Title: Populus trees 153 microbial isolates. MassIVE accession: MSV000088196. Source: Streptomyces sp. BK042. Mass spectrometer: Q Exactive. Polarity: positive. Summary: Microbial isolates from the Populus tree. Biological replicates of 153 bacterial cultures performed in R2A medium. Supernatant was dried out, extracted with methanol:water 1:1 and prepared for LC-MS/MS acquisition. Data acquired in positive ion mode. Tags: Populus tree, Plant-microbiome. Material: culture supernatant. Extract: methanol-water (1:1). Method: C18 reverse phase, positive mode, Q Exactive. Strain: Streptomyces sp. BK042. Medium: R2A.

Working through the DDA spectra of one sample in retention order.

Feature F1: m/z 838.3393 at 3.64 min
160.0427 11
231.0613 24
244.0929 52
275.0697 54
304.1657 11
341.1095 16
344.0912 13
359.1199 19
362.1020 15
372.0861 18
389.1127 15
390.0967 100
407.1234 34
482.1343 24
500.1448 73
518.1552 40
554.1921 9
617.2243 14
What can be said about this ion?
Not annotated.

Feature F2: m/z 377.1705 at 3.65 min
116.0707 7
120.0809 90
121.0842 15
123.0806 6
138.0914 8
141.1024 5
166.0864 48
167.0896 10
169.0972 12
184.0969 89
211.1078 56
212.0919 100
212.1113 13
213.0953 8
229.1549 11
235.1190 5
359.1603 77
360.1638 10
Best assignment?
Ion C19H25N2O6+, likely [M+H]+ of C19H24N2O6; structure open. (p = 0.94).
Peak assignments: 116.0707 = C5H10NO2+ | 120.0809 = C8H10N+ | 123.0806 = C8H11O+ | 138.0914 = C8H12NO+ | 141.1024 = C7H13N2O+ | 166.0864 = C9H12NO2+ | 169.0972 = C8H13N2O2+ | 184.0969 = C9H14NO3+ | 211.1078 = C10H15N2O3+ | 212.0919 = C10H14NO4+ | 229.1549 = C11H21N2O3+ | 359.1603 = C19H23N2O5+ loss of H2O
Ranked candidates for C19H24N2O6 [M+H]+: O=C(O)CCCC(=O)N1CCCC1C(=O)NC(Cc1ccccc1)C(=O)O (in silico) (0.16) | none of these (0.84)

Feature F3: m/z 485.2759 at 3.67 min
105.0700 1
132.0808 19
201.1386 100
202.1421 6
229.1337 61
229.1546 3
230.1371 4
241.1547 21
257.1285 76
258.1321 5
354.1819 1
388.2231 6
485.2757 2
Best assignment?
Ion C26H37N4O5+, likely [M+H]+ of C26H36N4O5; structure open. Class: Carboxylic acids and derivatives. (p = 0.95).
Peak assignments: 132.0808 = C9H10N+ | 201.1386 = C13H17N2+ | 229.1337 = C14H17N2O+ | 241.1547 = C12H21N2O3+ | 257.1285 = C15H17N2O2+ | 388.2231 = C21H30N3O4+ loss of C5H7NO | 485.2757 = C26H37N4O5+ precursor

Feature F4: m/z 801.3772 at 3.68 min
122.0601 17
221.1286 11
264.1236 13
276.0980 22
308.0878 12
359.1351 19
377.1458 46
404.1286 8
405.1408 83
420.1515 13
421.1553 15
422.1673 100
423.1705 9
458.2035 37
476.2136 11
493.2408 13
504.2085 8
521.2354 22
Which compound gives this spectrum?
Unknown.

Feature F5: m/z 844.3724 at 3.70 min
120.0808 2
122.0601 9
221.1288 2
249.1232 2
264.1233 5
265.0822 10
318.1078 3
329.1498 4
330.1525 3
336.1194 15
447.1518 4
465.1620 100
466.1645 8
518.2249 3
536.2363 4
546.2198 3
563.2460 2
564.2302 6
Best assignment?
No annotation.

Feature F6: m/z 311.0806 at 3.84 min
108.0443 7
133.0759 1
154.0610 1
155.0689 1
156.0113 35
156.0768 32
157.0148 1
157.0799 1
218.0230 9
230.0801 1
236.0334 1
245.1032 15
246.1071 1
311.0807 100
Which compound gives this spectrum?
Putatively Sulfadimethoxine (C12H14N4O4S, [M+H]+): COc1cc(NS(=O)(=O)c2ccc(N)cc2)nc(OC)n1.
Peak assignments: 108.0443 = C6H6NO+ | 156.0113 = C6H6NO2S+ from *S(=O)(=O)c1ccc(N)cc1 | 156.0768 = C6H10N3O2+ from *Nc1cc(OC)nc(OC)n1 | 218.0230 = C6H8N3O4S+ from *S(=O)(=O)Nc1cc(OC)nc(OC)n1 | 245.1032 = C12H13N4O2+ loss of H2O2S | 311.0807 = C12H15N4O4S+ precursor

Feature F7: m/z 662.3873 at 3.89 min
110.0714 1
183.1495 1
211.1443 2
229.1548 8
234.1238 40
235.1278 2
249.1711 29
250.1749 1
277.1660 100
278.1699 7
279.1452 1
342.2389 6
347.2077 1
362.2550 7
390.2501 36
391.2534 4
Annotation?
Unassigned.

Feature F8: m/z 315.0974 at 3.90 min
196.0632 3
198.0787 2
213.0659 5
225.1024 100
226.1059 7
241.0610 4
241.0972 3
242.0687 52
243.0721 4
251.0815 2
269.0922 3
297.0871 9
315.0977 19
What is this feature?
Ion C16H15N2O5+, likely [M+H]+ of C16H14N2O5; structure open. (p = 0.96).
Peak assignments: 213.0659 = C12H9N2O2+ | 225.1024 = C14H13N2O+ loss of C2H2O4 | 242.0687 = C13H10N2O3+• | 297.0871 = C16H13N2O4+ loss of H2O | 315.0977 = C16H15N2O5+ precursor
